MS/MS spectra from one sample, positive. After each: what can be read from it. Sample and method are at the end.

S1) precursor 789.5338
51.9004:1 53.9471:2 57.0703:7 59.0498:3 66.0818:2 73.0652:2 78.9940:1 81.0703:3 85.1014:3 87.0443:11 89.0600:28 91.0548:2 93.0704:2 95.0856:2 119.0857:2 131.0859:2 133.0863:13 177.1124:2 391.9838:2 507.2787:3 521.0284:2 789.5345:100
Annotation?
Ion C40H78NaO13+, likely [M+Na]+ of C40H78O13; structure open. Another ion of the same compound would help confirm this. RT = 495 s.
Fragment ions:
- 789.5345 = precursor
- 131.0859 = C10H11+
- 119.0857 = C9H11+
- 95.0856 = C7H11+
- 93.0704 = C7H9+
- 91.0548 = C7H7+
- 89.0600 = C4H9O2+
- 87.0443 = C4H7O2+
- 85.1014 = C6H13+
- 81.0703 = C6H9+
- 73.0652 = C4H9O+
- 59.0498 = C3H7O+
- 57.0703 = C4H9+

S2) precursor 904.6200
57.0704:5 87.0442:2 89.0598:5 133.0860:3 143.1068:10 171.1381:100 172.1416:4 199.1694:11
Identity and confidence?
Ion C44H90NO17+, likely [M+NH4]+ of C44H86O17; structure open. RT = 451 s.
Fragment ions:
- 199.1694 = C12H23O2+
- 171.1381 = C10H19O2+
- 143.1068 = C8H15O2+
- 89.0598 = C4H9O2+
- 57.0704 = C4H9+

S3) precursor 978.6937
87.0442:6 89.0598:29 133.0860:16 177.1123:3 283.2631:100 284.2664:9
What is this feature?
Ion C48H100NO18+, likely [M+NH4]+ of C48H96O18; structure open. RT = 479 s.
Structure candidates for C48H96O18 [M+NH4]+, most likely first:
- CCCCCCCCCCCCCCCC(=O)OCCOCCOCCOCCOCCOCCOCCOCCOCCOCCOCCOCCOCCOCCOCCOCCO (in silico) (0.22)
- none of these (0.78)
Fragment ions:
- 283.2631 = C18H35O2+
- 89.0598 = C4H9O2+
- 87.0442 = C4H7O2+

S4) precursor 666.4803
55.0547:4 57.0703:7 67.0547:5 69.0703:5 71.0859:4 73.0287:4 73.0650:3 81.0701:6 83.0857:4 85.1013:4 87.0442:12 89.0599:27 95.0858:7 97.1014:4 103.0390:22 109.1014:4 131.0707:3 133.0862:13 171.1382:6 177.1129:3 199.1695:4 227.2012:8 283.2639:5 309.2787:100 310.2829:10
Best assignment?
Ion C34H68NO11+, likely [M+NH4]+ of C34H64O11; structure open. RT = 497 s.
Structure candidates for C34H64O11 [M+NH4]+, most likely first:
- CCCCCCCCC=CCCCCCCCC(=O)OCCOCCOCCOCCOCCOCCOCCOCC(=O)O (in silico) (0.10)
- CCCCCCCCC=CCCCCCCCC(=O)OCCOCCOCC(OCCO)C1OCC(OCCO)C1OCCO (0.05)
- CCCCCCCCC=CCCCCCCCC(=O)OCCOCC(OCCO)C1OCC(OCCOCCO)C1OCCO (0.05)
- none of these (0.80)
Fragment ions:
- 309.2787 = C20H37O2+
- 283.2639 = C18H35O2+
- 227.2012 = C14H27O2+
- 199.1695 = C12H23O2+
- 171.1382 = C10H19O2+
- 103.0390 = C4H7O3+
- 97.1014 = C7H13+
- 95.0858 = C7H11+
- 89.0599 = C4H9O2+
- 87.0442 = C4H7O2+
- 85.1013 = C6H13+
- 81.0701 = C6H9+
- 73.0287 = C3H5O2+
- 69.0703 = C5H9+
- 67.0547 = C5H7+
- 57.0703 = C4H9+

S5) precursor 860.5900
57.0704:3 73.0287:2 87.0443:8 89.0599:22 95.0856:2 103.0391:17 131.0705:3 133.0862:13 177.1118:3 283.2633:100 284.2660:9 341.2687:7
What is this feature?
Ion C42H86NO16+, likely [M+NH4]+ of C42H82O16; structure open. Class: Carboxylic acids and derivatives. RT = 484 s.
Structure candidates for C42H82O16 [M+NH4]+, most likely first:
- CCCCCCCCCCCCCCCC(=O)OCCOCCOCCOCCOCCOCCOCCOCCOCCOCCOCCOCCOCC(=O)O (0.30)
- none of these (0.70)
Fragment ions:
- 341.2687 = C20H37O4+
- 283.2633 = C18H35O2+
- 103.0391 = C4H7O3+
- 89.0599 = C4H9O2+
- 87.0443 = C4H7O2+

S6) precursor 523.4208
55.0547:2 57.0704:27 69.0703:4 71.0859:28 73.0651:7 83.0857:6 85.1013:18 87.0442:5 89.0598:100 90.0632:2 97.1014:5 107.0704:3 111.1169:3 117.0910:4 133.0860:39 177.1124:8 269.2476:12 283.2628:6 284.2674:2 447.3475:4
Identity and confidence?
Ion C28H59O8+, likely [M+H]+ of C28H58O8; structure open. Class: Organooxygen compounds. RT = 473 s.
Structure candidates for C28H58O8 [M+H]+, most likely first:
- CCCCCCCCCCCCCCOCCOCCOCCOCCOCCOCCOCCO (0.48)
- CCCCCCCCCCCC(C)COCCOCCOCCOCCOCCOCCOCCO (in silico) (0.03)
- none of these (0.49)
Fragment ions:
- 283.2628 = C18H35O2+
- 269.2476 = C17H33O2+
- 97.1014 = C7H13+
- 87.0442 = C4H7O2+
- 85.1013 = C6H13+
- 83.0857 = C6H11+
- 73.0651 = C4H9O+
- 71.0859 = C5H11+
- 69.0703 = C5H9+
- 57.0704 = C4H9+

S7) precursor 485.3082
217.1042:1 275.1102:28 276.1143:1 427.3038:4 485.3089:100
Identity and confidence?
Ion C24H46NaO8+, likely [M+Na]+ of C24H46O8; structure open. Class: Carboxylic acids and derivatives. RT = 452 s.
Structure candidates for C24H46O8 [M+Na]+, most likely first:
- CCCCCCCCCCCCCC(=O)OCCOCCOCCOCCOCC(=O)O (in silico) (0.21)
- none of these (0.79)
Fragment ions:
- 485.3089 = precursor
- 427.3038 = C22H44NaO6+
- 275.1102 = C10H20NaO7+

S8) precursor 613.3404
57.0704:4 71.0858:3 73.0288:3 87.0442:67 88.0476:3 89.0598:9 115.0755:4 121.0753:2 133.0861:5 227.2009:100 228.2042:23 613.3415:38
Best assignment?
Best structure, with high confidence: HO-PEG13-OH, OCCOCCOCCOCCOCCOCCOCCOCCOCCOCCOCCOCCOCCO (C26H54O14, [M+Na]+). Class: Organooxygen compounds. Another ion of the same compound would help confirm this. RT = 440 s.
Fragment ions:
- 613.3415 = precursor
- 227.2009 = C14H27O2+
- 115.0755 = C6H11O2+
- 89.0598 = C4H9O2+
- 87.0442 = C4H7O2+

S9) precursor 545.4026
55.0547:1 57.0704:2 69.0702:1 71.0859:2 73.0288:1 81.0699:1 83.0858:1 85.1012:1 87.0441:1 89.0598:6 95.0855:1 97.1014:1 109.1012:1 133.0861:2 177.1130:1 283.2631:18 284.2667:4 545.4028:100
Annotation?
Ion C28H58NaO8+, likely [M+Na]+ of C28H58O8; structure open. Class: Organooxygen compounds. Another ion of the same compound would help confirm this. RT = 473 s.
Fragment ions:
- 545.4028 = precursor
- 283.2631 = C18H35O2+
- 95.0855 = C7H11+
- 85.1012 = C6H13+
- 83.0858 = C6H11+
- 81.0699 = C6H9+
- 73.0288 = C3H5O2+
- 71.0859 = C5H11+
- 69.0702 = C5H9+
- 57.0704 = C4H9+

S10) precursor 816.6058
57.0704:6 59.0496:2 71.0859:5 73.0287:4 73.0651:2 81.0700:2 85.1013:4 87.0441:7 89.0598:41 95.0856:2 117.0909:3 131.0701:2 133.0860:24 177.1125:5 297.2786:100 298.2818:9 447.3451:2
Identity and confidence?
Ion C41H86NO14+, likely [M+NH4]+ of C41H82O14; structure open. RT = 506 s.
Structure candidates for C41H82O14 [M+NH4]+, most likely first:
- CCCCCCCCCCCCCCCCC(=O)OCCOCCOCCOCCOCCOCCOCCOCCOCCOCCOCCOCCO (in silico) (0.19)
- none of these (0.81)
Fragment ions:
- 297.2786 = C19H37O2+
- 89.0598 = C4H9O2+
- 87.0441 = C4H7O2+
- 85.1013 = C6H13+
- 71.0859 = C5H11+
- 57.0704 = C4H9+

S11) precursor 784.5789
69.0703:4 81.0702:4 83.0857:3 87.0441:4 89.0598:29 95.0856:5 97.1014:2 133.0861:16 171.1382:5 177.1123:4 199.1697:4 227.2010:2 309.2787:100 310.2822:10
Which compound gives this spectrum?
Ion C40H82NO13+, likely [M+NH4]+ of C40H78O13; structure open. RT = 495 s.
Structure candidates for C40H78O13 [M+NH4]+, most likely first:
- CCCCCCCCC=CCCCCCCCC(=O)OCCOCCOCCOCCOCCOCCOCCOCCOCCOCCOCCO (in silico) (0.20)
- none of these (0.80)
Fragment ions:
- 309.2787 = C20H37O2+
- 199.1697 = C12H23O2+
- 171.1382 = C10H19O2+
- 95.0856 = C7H11+
- 89.0598 = C4H9O2+

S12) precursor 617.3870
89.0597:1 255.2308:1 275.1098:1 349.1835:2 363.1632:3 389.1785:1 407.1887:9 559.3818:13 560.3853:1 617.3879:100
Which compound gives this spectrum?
Ion C30H58NaO11+, likely [M+Na]+ of C30H58O11; structure open. RT = 449 s.
Structure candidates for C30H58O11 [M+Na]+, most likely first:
- CCCCCCCCCCCCCC(=O)OCCOCCOCCOCCOCCOCCOCCOCC(=O)O (in silico) (0.22)
- none of these (0.78)
Fragment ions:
- 617.3879 = precursor
- 559.3818 = C28H56NaO9+
- 407.1887 = C16H32NaO10+
- 389.1785 = C16H30NaO9+
- 363.1632 = C14H28NaO9+
- 349.1835 = C14H30NaO8+
- 275.1098 = C10H20NaO7+
- 89.0597 = C4H9O2+

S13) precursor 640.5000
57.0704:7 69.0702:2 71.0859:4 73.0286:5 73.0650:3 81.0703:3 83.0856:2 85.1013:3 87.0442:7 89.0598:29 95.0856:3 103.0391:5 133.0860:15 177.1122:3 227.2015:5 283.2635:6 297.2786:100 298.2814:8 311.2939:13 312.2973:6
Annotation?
Ion C33H70NO10+, likely [M+NH4]+ of C33H66O10; structure open. Class: Fatty Acyls. RT = 507 s.
Structure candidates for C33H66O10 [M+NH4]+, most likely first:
- CCCCCCCCCCCCCCCCC(=O)OCCOCCOCCOCCOCCOCCOCCOCCO (in silico) (0.19)
- none of these (0.81)
Fragment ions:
- 311.2939 = C20H39O2+
- 297.2786 = C19H37O2+
- 283.2635 = C18H35O2+
- 227.2015 = C14H27O2+
- 103.0391 = C4H7O3+
- 89.0598 = C4H9O2+
- 87.0442 = C4H7O2+
- 73.0286 = C3H5O2+
- 57.0704 = C4H9+

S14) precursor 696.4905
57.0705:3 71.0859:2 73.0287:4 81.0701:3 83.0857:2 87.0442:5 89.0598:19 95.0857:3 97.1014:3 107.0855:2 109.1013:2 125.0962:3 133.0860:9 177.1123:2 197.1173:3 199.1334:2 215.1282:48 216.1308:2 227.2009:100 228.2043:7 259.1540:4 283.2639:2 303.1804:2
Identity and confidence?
Ion C35H70NO12+, likely [M+NH4]+ of C35H66O12; structure open. RT = 457 s.
Structure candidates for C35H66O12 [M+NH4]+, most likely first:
- CCCCCCCCCCCC(=O)OCCOCCOCCOCCOCCOCCOCCOC(=O)CCCCCCCC(=O)O (in silico) (0.14)
- C#CCOCCOCCOCCOCCOCCOCCOCCOCCOCCOCCOC(=O)CCCCCCCCCCC (0.04)
- none of these (0.82)
Fragment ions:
- 259.1540 = C13H23O5+
- 227.2009 = C14H27O2+
- 215.1282 = C11H19O4+
- 89.0598 = C4H9O2+
- 87.0442 = C4H7O2+
- 73.0287 = C3H5O2+

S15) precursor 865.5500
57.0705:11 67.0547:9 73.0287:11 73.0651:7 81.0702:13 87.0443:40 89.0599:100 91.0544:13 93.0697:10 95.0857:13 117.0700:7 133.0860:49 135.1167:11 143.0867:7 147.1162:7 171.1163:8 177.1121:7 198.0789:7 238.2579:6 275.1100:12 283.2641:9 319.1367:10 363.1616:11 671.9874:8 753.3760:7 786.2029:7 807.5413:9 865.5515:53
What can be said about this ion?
Ion C42H82NaO16+, likely [M+Na]+ of C42H82O16; structure open. Class: Carboxylic acids and derivatives. Another ion of the same compound would help confirm this. RT = 484 s.
Fragment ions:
- 865.5515 = precursor
- 807.5413 = C40H80NaO14+
- 363.1616 = C14H28NaO9+
- 319.1367 = C12H24NaO8+
- 283.2641 = C18H35O2+
- 275.1100 = C10H20NaO7+
- 171.1163 = C13H15+
- 147.1162 = C11H15+
- 143.0867 = C11H11+
- 135.1167 = C10H15+
- 117.0700 = C9H9+
- 95.0857 = C7H11+
- 93.0697 = C7H9+
- 91.0544 = C7H7+
- 89.0599 = C4H9O2+
- 87.0443 = C4H7O2+
- 81.0702 = C6H9+
- 73.0651 = C4H9O+
- 73.0287 = C3H5O2+
- 67.0547 = C5H7+
- 57.0705 = C4H9+

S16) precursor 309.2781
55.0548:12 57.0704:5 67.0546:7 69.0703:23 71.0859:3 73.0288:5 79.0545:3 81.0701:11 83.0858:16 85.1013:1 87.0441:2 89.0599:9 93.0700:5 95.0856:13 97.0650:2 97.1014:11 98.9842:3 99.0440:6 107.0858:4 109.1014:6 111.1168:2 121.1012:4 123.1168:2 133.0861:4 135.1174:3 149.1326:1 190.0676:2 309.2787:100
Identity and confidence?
Ion formula C20H37O2+; adduct and structure open. RT = 488 s.
Fragment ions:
- 309.2787 = precursor
- 135.1174 = C10H15+
- 123.1168 = C9H15+
- 121.1012 = C9H13+
- 111.1168 = C8H15+
- 109.1014 = C8H13+
- 107.0858 = C8H11+
- 99.0440 = C5H7O2+
- 97.1014 = C7H13+
- 97.0650 = C6H9O+
- 95.0856 = C7H11+
- 93.0700 = C7H9+
- 87.0441 = C4H7O2+
- 83.0858 = C6H11+
- 81.0701 = C6H9+
- 79.0545 = C6H7+
- 73.0288 = C3H5O2+
- 71.0859 = C5H11+
- 69.0703 = C5H9+
- 67.0546 = C5H7+
- 57.0704 = C4H9+
- 55.0548 = C4H7+

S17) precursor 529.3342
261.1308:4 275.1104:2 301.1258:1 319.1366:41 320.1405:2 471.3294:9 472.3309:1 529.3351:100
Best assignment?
Ion C26H50NaO9+, likely [M+Na]+ of C26H50O9; structure open. RT = 451 s.
Structure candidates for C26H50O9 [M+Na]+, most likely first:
- CCCCCCCCCCCCCC(=O)OCCOCCOCCOCCOCCOCC(=O)O (in silico) (0.21)
- none of these (0.79)
Fragment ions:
- 529.3351 = precursor
- 471.3294 = C24H48NaO7+
- 319.1366 = C12H24NaO8+
- 275.1104 = C10H20NaO7+
- 261.1308 = C10H22NaO6+

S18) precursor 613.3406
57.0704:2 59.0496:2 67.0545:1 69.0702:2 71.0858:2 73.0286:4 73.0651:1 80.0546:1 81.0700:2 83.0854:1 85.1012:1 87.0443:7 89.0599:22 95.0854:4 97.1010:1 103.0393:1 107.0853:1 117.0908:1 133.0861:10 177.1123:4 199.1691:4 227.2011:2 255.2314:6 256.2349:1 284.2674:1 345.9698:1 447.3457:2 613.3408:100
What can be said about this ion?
Best structure, with high confidence: HO-PEG13-OH, OCCOCCOCCOCCOCCOCCOCCOCCOCCOCCOCCOCCOCCO (C26H54O14, [M+Na]+). Class: Organooxygen compounds. Another ion of the same compound would help confirm this. RT = 482 s.
Fragment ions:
- 613.3408 = precursor
- 255.2314 = C16H31O2+
- 227.2011 = C14H27O2+
- 199.1691 = C12H23O2+
- 117.0908 = C6H13O2+
- 107.0853 = C8H11+
- 103.0393 = C4H7O3+
- 97.1010 = C7H13+
- 95.0854 = C7H11+
- 89.0599 = C4H9O2+
- 87.0443 = C4H7O2+
- 85.1012 = C6H13+
- 83.0854 = C6H11+
- 81.0700 = C6H9+
- 73.0651 = C4H9O+
- 73.0286 = C3H5O2+
- 71.0858 = C5H11+
- 69.0702 = C5H9+
- 67.0545 = C5H7+
- 59.0496 = C3H7O+
- 57.0704 = C4H9+

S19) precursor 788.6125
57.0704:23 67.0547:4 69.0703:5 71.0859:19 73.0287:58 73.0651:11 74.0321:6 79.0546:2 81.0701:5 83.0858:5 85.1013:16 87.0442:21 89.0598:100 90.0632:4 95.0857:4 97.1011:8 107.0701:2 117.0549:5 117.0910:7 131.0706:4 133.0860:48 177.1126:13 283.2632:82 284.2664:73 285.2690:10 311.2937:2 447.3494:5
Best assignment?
Ion C40H86NO13+, likely [M+NH4]+ of C40H82O13; structure open. Class: Organooxygen compounds. RT = 509 s.
Structure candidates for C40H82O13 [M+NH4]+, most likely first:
- CCCCCCCCCCCCCCCCOCCOCCOCCOCCOCCOCCOCCOCCOCCOCCOCCOCCO (0.30)
- none of these (0.70)
Fragment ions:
- 283.2632 = C18H35O2+
- 117.0910 = C6H13O2+
- 117.0549 = C5H9O3+
- 97.1011 = C7H13+
- 95.0857 = C7H11+
- 89.0598 = C4H9O2+
- 87.0442 = C4H7O2+
- 85.1013 = C6H13+
- 83.0858 = C6H11+
- 81.0701 = C6H9+
- 73.0651 = C4H9O+
- 73.0287 = C3H5O2+
- 71.0859 = C5H11+
- 69.0703 = C5H9+
- 57.0704 = C4H9+

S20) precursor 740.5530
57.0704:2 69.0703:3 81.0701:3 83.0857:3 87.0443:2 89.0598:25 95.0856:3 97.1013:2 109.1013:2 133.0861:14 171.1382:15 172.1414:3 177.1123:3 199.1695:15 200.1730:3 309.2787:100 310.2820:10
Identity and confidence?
Ion C38H78NO12+, likely [M+NH4]+ of C38H74O12; structure open. Class: Fatty Acyls. RT = 497 s.
Structure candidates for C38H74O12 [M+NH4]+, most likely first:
- CCCCCCCCC=CCCCCCCCC(=O)OCCOCCOCCOCCOCCOCCOCCOCCOCCOCCO (in silico) (0.22)
- none of these (0.78)
Fragment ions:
- 309.2787 = C20H37O2+
- 199.1695 = C12H23O2+
- 171.1382 = C10H19O2+
- 89.0598 = C4H9O2+

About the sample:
MS platform: Q Exactive
Study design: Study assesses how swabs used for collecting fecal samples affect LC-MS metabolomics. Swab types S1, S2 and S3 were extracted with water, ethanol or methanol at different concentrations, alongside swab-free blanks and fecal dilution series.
Run type: blank
Method: C18 RP-UHPLC Q Exactive positive
Project: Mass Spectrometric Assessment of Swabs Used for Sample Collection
